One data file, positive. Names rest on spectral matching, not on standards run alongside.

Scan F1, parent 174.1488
57.0447 | 346
58.0652 | 936 C3H8N+
62.9490 | 38
71.0602 | 781
86.0597 | 280 C4H8NO+ (C5H12O lost)
87.0437 | 1000 C4H7O2+ (C5H13N lost)
88.0866 | 93
104.0701 | 391 C4H10NO2+ (C5H10 lost)
125.0707 | 60
143.0810 | 54
156.1378 | 649 C9H18NO+ (H2O lost)
174.1479 | 218 C9H20NO2+ (precursor)
-> C9H20NO2+; most likely C9H19NO2 as [M+H]+. No structure assigned. Estimated probability 0.94.
Chance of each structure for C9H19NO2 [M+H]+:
- 16% 4-(pentylamino)butanoic acid, CCCCCNCCCC(=O)O
- 10% 4-(pentan-2-ylamino)butanoic acid, CCCC(C)NCCCC(=O)O
- 3% 4-hydroxy-N-pentylbutanamide, CCCCCNC(=O)CCCO (in silico)
- 71% not listed

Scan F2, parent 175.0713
60.0559 | 352
61.0399 | 687
69.0337 | 41 C4H5O+
70.0289 | 91 C3H4NO+
70.0651 | 900 C4H8N+
84.0807 | 497 C5H10N+ (CHNO4 lost)
85.0284 | 296 C4H5O2+ (C2H6N2O2 lost)
86.0597 | 38 C4H8NO+ (C2H3NO3 lost)
87.0549 | 65 C3H7N2O+ (C3H4O3 lost)
88.0392 | 79 C3H6NO2+ (C3H5NO2 lost)
89.9220 | 27
89.9637 | 209
96.0441 | 26
97.0284 | 495 C5H5O2+ (CH6N2O2 lost)
98.9840 | 75
103.0501 | 28
113.0708 | 622 C5H9N2O+ (CH2O3 lost)
114.0547 | 646 C5H8NO2+ (CH3NO2 lost)
115.0389 | 440 C5H7O3+ (CH4N2O lost)
115.0866 | 126
116.0703 | 253 C5H10NO2+ (CHNO2 lost)
128.9964 | 30
130.0860 | 275
132.9690 | 52
134.0445 | 29
158.0563 | 58
159.0762 | 633
175.0707 | 1000 C6H11N2O4+ (precursor)
-> The ion is C6H11N2O4+. Estimated probability 0.99.
Chance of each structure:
- 18% [(3R,4S,5R)-3,4-dihydroxy-5-(hydroxymethyl)oxolan-2-yl]urea, NC(=O)NC1OC(CO)C(O)C1O as [M+H-H2O]+
- 16% NC1=NC2OC(CO)C(O)C2O1 as [M+H]+
- 8% NC1=NC2OCC(O)(CO)C2O1 as [M+H]+
- 5% NC1=NC2OCC(O)C(O)C2O1 as [M+H]+
- 53% not listed

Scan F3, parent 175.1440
60.0558 | 363
61.0399 | 986
69.9648 | 143
70.0290 | 149 C3H4NO+
70.0652 | 792 C4H8N+
84.0808 | 1000 C5H10N+ (C3H9NO2 lost)
85.0285 | 400 C4H5O2+ (C4H14N2 lost)
87.0551 | 88 C3H7N2O+ (C5H12O lost)
97.0284 | 590
113.0709 | 475 C5H9N2O+ (C3H10O lost)
114.0551 | 350
115.0390 | 612
115.0862 | 47 C5H11N2O+ (C3H8O lost)
116.0706 | 270 C5H10NO2+ (C3H9N lost)
130.0865 | 643 C6H12NO2+ (C2H7N lost)
130.0963 | 83
130.1225 | 83 C7H16NO+ (CH3NO lost)
159.0766 | 459
175.1440 | 261 C8H19N2O2+ (precursor)
-> The ion is C8H19N2O2+. Estimated probability 1.00.

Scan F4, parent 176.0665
60.0558 | 174
70.0288 | 60 C3H4NO+
70.0651 | 94
74.0237 | 187 C2H4NO2+
86.0712 | 66 C3H8N3+ (C2H2O4 lost)
88.0393 | 891 C3H6NO2+ (C2H4N2O2 lost)
98.0351 | 46 C3H4N3O+ (C2H6O3 lost)
112.0502 | 178 C4H6N3O+ (CH2O2 + H2O lost)
113.0707 | 100
116.0341 | 157 C4H6NO3+ (CH4N2O lost)
116.0455 | 68 C3H6N3O2+ (C2H4O2 lost)
130.0608 | 107 C4H8N3O2+ (CH2O2 lost)
131.0445 | 203 C4H7N2O3+ (CH3NO lost)
134.0446 | 348 C4H8NO4+ (CH2N2 lost)
140.0460 | 18 C5H6N3O2+ (2 H2O lost)
149.0233 | 24
158.0558 | 150 C5H8N3O3+ (H2O lost)
159.0762 | 93
176.0663 | 1000 C5H10N3O4+ (precursor)
-> [M+H]+, C5H9N3O4, N=C(N)NC(CC(=O)O)C(=O)O, Guanidinosuccinate [level 2].

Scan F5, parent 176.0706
103.0542 | 221 C8H7+ (C2H3NO2 lost)
130.0652 | 1000 C9H8N+ indolylmethyl (quinolinium)
-> [M+H]+, C10H9NO2, O=C(O)Cc1c[nH]c2ccccc12, Indole-3-acetic acid [level 2].

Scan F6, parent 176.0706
53.0389 | 196 C4H5+
81.0334 | 1000 C5H5O+ (C5H5NO lost)
-> The ion is C10H10NO2+. Estimated probability 0.94.

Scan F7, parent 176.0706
55.0546 | 64 C4H7+
61.0108 | 75
65.0388 | 72 C5H5+
69.0701 | 99
70.0733 | 241
74.0681 | 64
78.0464 | 70
81.0335 | 106 C5H5O+ (C5H5NO lost)
89.0386 | 1000 C7H5+ (C3H5NO2 lost)
91.0542 | 182 C7H7+ (C3H3NO2 lost)
98.9842 | 98
106.0412 | 52
117.0335 | 90 C8H5O+ (C2H5NO lost)
121.0399 | 57
134.0360 | 260 C8H6O2+•
162.0301 | 67
-> The ion is C10H10NO2+. Estimated probability 0.97.

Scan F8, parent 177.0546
67.0543 | 28
68.0495 | 33
69.9932 | 55
79.0542 | 47 C6H7+ (C4H2O3 lost)
81.0697 | 44
86.0599 | 66
93.0698 | 79 C7H9+ (C3O3 lost)
95.0853 | 73
107.0852 | 78
113.9632 | 66
114.0545 | 28
121.0282 | 56 C7H5O2+ (C3H4O lost)
121.1009 | 87
131.0852 | 33
135.1170 | 53
149.0231 | 1000 C8H5O3+ (C2H4 lost)
-> The ion is C10H9O3+. Estimated probability 0.96.
Chance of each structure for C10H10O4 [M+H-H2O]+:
- 19% Monoethyl phthalate, CCOC(=O)c1ccccc1C(=O)O
- 81% not listed

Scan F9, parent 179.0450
80.0494 | 526 C5H6N+ (C3HNO3 lost)
84.0809 | 22
93.0332 | 20
98.0600 | 21
108.0442 | 452 C6H6NO+ (C2HNO2 lost)
109.0285 | 38
124.0504 | 222
126.0549 | 153
136.0391 | 190 C7H6NO2+ (HNCO lost)
138.0659 | 112
142.0610 | 102
151.0500 | 1000 C7H7N2O2+ (CO lost)
168.0401 | 27
171.0138 | 46
179.0449 | 658 C8H7N2O3+ (precursor)
-> The ion is C8H7N2O3+. Estimated probability 0.99.
Chance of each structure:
- 15% 4-(2,4-dioxo-1H-pyrimidin-5-yl)but-3-enoic acid, O=C(O)CC=Cc1c[nH]c(=O)[nH]c1=O as [M+H-H2O]+
- 4% 3-(2,4-dioxo-1H-pyrimidin-5-yl)-2-methylprop-2-enoic acid, CC(=Cc1c[nH]c(=O)[nH]c1=O)C(=O)O as [M+H-H2O]+
- 3% 5-(2-furanylmethylidene)imidazolidine-2,4-dione, O=C1NC(=O)C(=Cc2ccco2)N1 as [M+H]+
- 78% not listed

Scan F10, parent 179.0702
57.0338 | 118 C3H5O+
79.0543 | 167 C6H7+
81.0698 | 21
95.0488 | 28
105.0335 | 1000 C7H5O+ (C3H6O2 lost)
105.0697 | 45 C8H9+ (C2H2O3 lost)
119.0852 | 75
123.0440 | 235 C7H7O2+ (C3H4O lost)
133.0647 | 21
133.1009 | 22
137.0592 | 61 C8H9O2+ (C2H2O lost)
151.1114 | 55
161.0956 | 47
161.1321 | 26
179.0704 | 312 C10H11O3+ (precursor)
-> The ion is C10H11O3+. Estimated probability 1.00.

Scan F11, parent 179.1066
57.0338 | 57 C3H5O+
67.0543 | 72 C5H7+
79.0541 | 260 C6H7+
81.0698 | 235 C6H9+ (C5H6O2 lost)
83.0492 | 43 C5H7O+ (C6H8O lost)
91.0542 | 368 C7H7+ (C4H8O2 lost)
93.0697 | 120 C7H9+ (C4H6O2 lost)
95.0492 | 299 C6H7O+ (C5H8O lost)
97.0646 | 60 C6H9O+ (C5H6O lost)
105.0335 | 644 C7H5O+ (C4H10O lost)
105.0697 | 349 C8H9+ (C3H6O2 lost)
109.0649 | 296 C7H9O+ (C4H6O lost)
109.1010 | 77 C8H13+ (C3H2O2 lost)
119.0856 | 468 C9H11+ (C2H4O2 lost)
121.0648 | 493 C8H9O+ (C3H6O lost)
123.0438 | 161 C7H7O2+ (C4H8 lost)
133.0647 | 54 C9H9O+ (C2H6O lost)
133.1012 | 653 C10H13+ (CH2O2 lost)
135.0802 | 149 C9H11O+ (C2H4O lost)
137.0598 | 46 C8H9O2+ (C3H6 lost)
137.0961 | 743 C9H13O+ (C2H2O lost)
143.0854 | 44 C11H11+ (2 H2O lost)
151.0748 | 53 C9H11O2+ (C2H4 lost)
151.1118 | 1000 C10H15O+ (CO lost)
155.9746 | 149
161.0960 | 390 C11H13O+ (H2O lost)
161.1325 | 80
179.1066 | 951 C11H15O2+ (precursor)
-> The ion is C11H15O2+. Estimated probability 1.00.

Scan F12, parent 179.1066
55.0183 | 24
67.0544 | 92 C5H7+
79.0545 | 41 C6H7+
81.0701 | 119 C6H9+ (C5H6O2 lost)
85.0284 | 94 C4H5O2+ (C7H10 lost)
91.0544 | 159 C7H7+ (C4H8O2 lost)
93.0699 | 83 C7H9+ (C4H6O2 lost)
95.0491 | 36
95.0858 | 46 C7H11+ (C4H4O2 lost)
105.0699 | 185 C8H9+ (C3H6O2 lost)
109.0650 | 72 C7H9O+ (C4H6O lost)
113.0598 | 39
119.0855 | 370 C9H11+ (C2H4O2 lost)
121.0648 | 36
123.0802 | 32
123.1169 | 30
133.0643 | 34
133.1012 | 275 C10H13+ (CH2O2 lost)
135.0803 | 40 C9H11O+ (C2H4O lost)
135.1168 | 22
137.0595 | 71 C8H9O2+ (C3H6 lost)
137.0961 | 211 C9H13O+ (C2H2O lost)
143.0850 | 24
151.1119 | 1000 C10H15O+ (CO lost)
155.9754 | 39
161.0963 | 225 C11H13O+ (H2O lost)
161.1332 | 30
179.1067 | 453 C11H15O2+ (precursor)
-> The ion is C11H15O2+. Estimated probability 1.00.

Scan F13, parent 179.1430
55.0546 | 122 C4H7+
67.0544 | 386 C5H7+
79.0544 | 208 C6H7+
81.0700 | 881 C6H9+ (C6H10O lost)
83.0490 | 135 C5H7O+ (C7H12 lost)
87.0634 | 56
91.0542 | 258 C7H7+ (C5H12O lost)
93.0699 | 300 C7H9+ (C5H10O lost)
95.0493 | 63 C6H7O+ (C6H12 lost)
95.0856 | 1000 C7H11+ (C5H8O lost)
96.9376 | 192
97.0647 | 125 C6H9O+ (C6H10 lost)
105.0700 | 229 C8H9+ (C4H10O lost)
107.0856 | 161 C8H11+ (C4H8O lost)
109.0648 | 60 C7H9O+ (C5H10 lost)
109.1013 | 612 C8H13+ (C4H6O lost)
119.0856 | 461 C9H11+ (C3H8O lost)
121.0648 | 108 C8H9O+ (C4H10 lost)
121.1010 | 114 C9H13+ (C3H6O lost)
123.1170 | 218 C9H15+ (C3H4O lost)
133.1014 | 211 C10H13+ (C2H6O lost)
135.1167 | 290 C10H15+ (C2H4O lost)
137.1324 | 72 C10H17+ (C2H2O lost)
141.9591 | 137
155.9749 | 598
156.9691 | 68
161.1327 | 644 C12H17+ (H2O lost)
179.1432 | 988 C12H19O+ (precursor)
-> The ion is C12H19O+. Estimated probability 0.99.

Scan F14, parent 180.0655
95.0491 | 30
104.0307 | 41
105.0334 | 1000 C7H5O+ (C2H5NO2 lost)
113.0360 | 58
127.0334 | 40
162.0907 | 48
-> The ion is C9H10NO3+. Likely class: Benzene and substituted derivatives. Estimated probability 1.00.

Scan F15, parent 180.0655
69.0004 | 234
70.0391 | 94
70.0657 | 96
82.0524 | 25
84.0444 | 24
100.0245 | 21
110.0361 | 74
110.0710 | 22
114.9708 | 24
125.0599 | 212 C7H9O2+ (C2HNO lost)
137.0470 | 61
137.9865 | 29
148.0395 | 546 C8H6NO2+ (CH4O lost)
152.0707 | 1000 C8H10NO2+ (CO lost)
157.0680 | 228
167.9767 | 24
177.0785 | 33
180.0661 | 201 C9H10NO3+ (precursor)
-> C9H10NO3+; most likely C9H9NO3 as [M+H]+. No structure assigned. Estimated probability 0.92.

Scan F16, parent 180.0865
60.0447 | 32
60.0809 | 31
61.0286 | 61 C2H5O2+
69.0336 | 61 C4H5O+
69.9003 | 62
70.0349 | 51
85.0285 | 1000 C4H5O2+ (C2H9NO3 lost)
86.0602 | 26
91.0390 | 56 C3H7O3+ (C3H7NO2 lost)
96.0442 | 126 C5H6NO+ (CH8O4 lost)
96.9950 | 64
97.0291 | 217 C5H5O2+ (CH9NO3 lost)
98.0601 | 25
99.0439 | 20
116.0704 | 89 C5H10NO2+ (CH2O2 + H2O lost)
118.0501 | 26
127.0391 | 132 C6H7O3+ (2 H2O + NH3 lost)
134.0804 | 182 C5H12NO3+ (CH2O2 lost)
138.0526 | 49
144.0649 | 88 C6H10NO3+ (2 H2O lost)
145.0491 | 56 C6H9O4+ (H2O + NH3 lost)
162.0756 | 28
-> C6H14NO5+; most likely C6H13NO5 as [M+H]+. No structure assigned. Estimated probability 0.88.
Chance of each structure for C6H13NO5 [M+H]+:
- 45% 2-amino-6-(hydroxymethyl)oxane-3,4,5-triol, NC1OC(CO)C(O)C(O)C1O
- 24% Glucosamine, NC1C(O)OC(CO)C(O)C1O
- 8% 3-amino-3-deoxy-glucopyranose, NC1C(O)C(O)OC(CO)C1O
- 4% 2-(hydroxymethyl)-5-(hydroxymethylamino)oxolane-3,4-diol, OCNC1OC(CO)C(O)C1O
- 19% not listed

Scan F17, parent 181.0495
65.0388 | 145 C5H5+
93.0336 | 378 C6H5O+ (C3H4O3 lost)
97.0648 | 51 C6H9O+ (C3O3 lost)
105.0336 | 67 C7H5O+ (C2H4O3 lost)
110.0363 | 39
111.0442 | 305 C6H7O2+ (C3H2O2 lost)
121.0286 | 48 C7H5O2+ (C2H4O2 lost)
121.1012 | 23
125.0598 | 535 C7H9O2+ (C2O2 lost)
149.0235 | 1000 C8H5O3+ (CH4O lost)
153.0548 | 667 C8H9O3+ (CO lost)
181.0496 | 498 C9H9O4+ (precursor)
-> The ion is C9H9O4+. Likely class: Phenols. Estimated probability 0.99.
Chance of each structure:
- 30% Vanillylmandelic acid, COc1cc(C(O)C(=O)O)ccc1O as [M+H-H2O]+
- 5% 4-hydroxy-5-methoxyphthalaldehyde, COc1cc(C=O)c(C=O)cc1O as [M+H]+
- 5% 4-Hydroxy-5-methoxyisophthalaldehyde, COc1cc(C=O)cc(C=O)c1O as [M+H]+
- 60% not listed

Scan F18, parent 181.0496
65.0388 | 124 C5H5+
93.0335 | 257 C6H5O+ (C3H4O3 lost)
97.0649 | 40
99.0440 | 57 C5H7O2+ (C4H2O2 lost)
105.0335 | 117 C7H5O+ (C2H4O3 lost)
110.0360 | 28
111.0441 | 229 C6H7O2+ (C3H2O2 lost)
121.0283 | 51 C7H5O2+ (C2H4O2 lost)
121.0646 | 31
125.0598 | 370 C7H9O2+ (C2O2 lost)
135.0805 | 28
149.0234 | 1000 C8H5O3+ (CH4O lost)
153.0547 | 461 C8H9O3+ (CO lost)
181.0495 | 504 C9H9O4+ (precursor)
-> The ion is C9H9O4+. Estimated probability 0.99.
Chance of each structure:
- 30% Vanillylmandelic acid, COc1cc(C(O)C(=O)O)ccc1O as [M+H-H2O]+
- 5% 4-hydroxy-5-methoxyphthalaldehyde, COc1cc(C=O)c(C=O)cc1O as [M+H]+
- 5% 4-Hydroxy-5-methoxyisophthalaldehyde, COc1cc(C=O)cc(C=O)c1O as [M+H]+
- 60% not listed

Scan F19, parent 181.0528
61.0287 | 62 C2H5O2+
65.0058 | 40
69.0336 | 1000 C4H5O+
71.0492 | 58 C4H7O+
75.0264 | 46 C3H7S+
81.0336 | 44 C5H5O+
87.0263 | 60 C4H7S+ (C2H6O4 lost)
99.0441 | 49 C5H7O2+ (CH6O2S lost)
103.0212 | 28
115.0212 | 33
124.0504 | 59
133.0317 | 139 C5H9O2S+ (CH4O2 lost)
138.0658 | 27
163.0424 | 134 C6H11O3S+ (H2O lost)
181.0525 | 31 C6H13O4S+ (precursor)
-> C6H13O4S+; most likely C6H12O4S as [M+H]+. No structure assigned. Estimated probability 0.86.
Chance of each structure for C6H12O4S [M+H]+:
- 7% C[S+]([O-])C=CC(O)C(O)CO (in silico)
- 4% 5-(hydroxymethyl)-3-methylsulfanyloxolane-2,4-diol, CSC1C(O)OC(CO)C1O
- 3% 2-(hydroxymethyl)-4-methylsulfanyloxolane-3,4-diol, CSC1(O)COC(CO)C1O
- 86% not listed

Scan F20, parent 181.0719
67.0292 | 6 C3H3N2+
69.0448 | 10 C3H5N2+
96.0555 | 8
108.0557 | 22 C5H6N3+ (C2H3NO2 lost)
110.0716 | 40 C5H8N3+ (C2HNO2 lost)
122.0586 | 7
135.0668 | 26 C6H7N4+ (CH2O2 lost)
137.0825 | 51 C6H9N4+ (CO2 lost)
138.0664 | 201 C6H8N3O+ (HNCO lost)
163.0615 | 30 C7H7N4O+ (H2O lost)
181.0722 | 1000 C7H9N4O2+ (precursor)
-> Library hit: Theobromine; C7H8N4O2; [M+H]+; Cn1cnc2c1c(=O)[nH]c(=O)n2C. A positional isomer or stereoisomer could give the same spectrum.

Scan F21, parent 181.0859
55.0181 | 93 C3H3O+
67.0545 | 181 C5H7+
69.0882 | 57
79.0545 | 302 C6H7+
81.0701 | 118 C6H9+
83.0490 | 50 C5H7O+ (C5H6O2 lost)
91.0543 | 113 C7H7+ (C3H6O3 lost)
93.0700 | 589 C7H9+ (C3H4O3 lost)
95.0492 | 57 C6H7O+ (C4H6O2 lost)
97.0645 | 52 C6H9O+ (C4H4O2 lost)
107.0492 | 81 C7H7O+ (C3H6O2 lost)
107.0854 | 294 C8H11+ (C2H2O3 lost)
109.1010 | 53 C8H13+ (C2O3 lost)
111.0442 | 118 C6H7O2+ (C4H6O lost)
111.0801 | 135 C7H11O+ (C3H2O2 lost)
116.9660 | 136
117.0697 | 149 C9H9+ (CH2O2 + H2O lost)
121.0652 | 203 C8H9O+ (C2H4O2 lost)
121.1012 | 286
123.0802 | 85 C8H11O+ (C2H2O2 lost)
125.0595 | 64 C7H9O2+ (C3H4O lost)
135.0806 | 871 C9H11O+ (CH2O2 lost)
139.0755 | 237 C8H11O2+ (C2H2O lost)
139.9820 | 137
153.0910 | 726 C9H13O2+ (CO lost)
163.0756 | 134 C10H11O2+ (H2O lost)
163.1115 | 93
181.0858 | 1000 C10H13O3+ (precursor)
-> The ion is C10H13O3+. Estimated probability 1.00.

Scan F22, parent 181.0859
55.0546 | 9
57.0338 | 18 C3H5O+
65.0387 | 9 C5H5+
67.0544 | 21 C5H7+
69.0700 | 11 C5H9+
70.0146 | 10
71.0492 | 136 C4H7O+
79.0544 | 41 C6H7+
81.0699 | 21 C6H9+
83.0490 | 10 C5H7O+ (C5H6O2 lost)
83.0855 | 12 C6H11+ (C4H2O3 lost)
91.0542 | 17 C7H7+ (C3H6O3 lost)
93.0336 | 20 C6H5O+ (C4H8O2 lost)
93.0702 | 39 C7H9+ (C3H4O3 lost)
95.0858 | 40 C7H11+ (C3H2O3 lost)
107.0857 | 45 C8H11+ (C2H2O3 lost)
113.0232 | 17 C5H5O3+ (C5H8 lost)
121.0285 | 55 C7H5O2+ (C3H8O lost)
121.0646 | 16 C8H9O+ (C2H4O2 lost)
121.1013 | 19
135.0438 | 42 C8H7O2+ (C2H6O lost)
135.0809 | 49 C9H11O+ (CH2O2 lost)
139.0390 | 214 C7H7O3+ (C3H6 lost)
152.0474 | 34 C8H8O3+•
153.0549 | 145 C8H9O3+ (C2H4 lost)
163.0755 | 233 C10H11O2+ (H2O lost)
163.1479 | 16
181.0860 | 1000 C10H13O3+ (precursor)
-> C10H13O3+; most likely C10H12O3 as [M+H]+. No structure assigned. Estimated probability 0.81.
Chance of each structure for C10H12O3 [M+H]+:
- 7% 1-(2,4-Dihydroxyphenyl)-1-butanone, CCCC(=O)c1ccc(O)cc1O
- 5% 4-hydroxy-6-[(E)-pent-1-enyl]pyran-2-one, CCCC=Cc1cc(O)cc(=O)o1
- 88% not listed
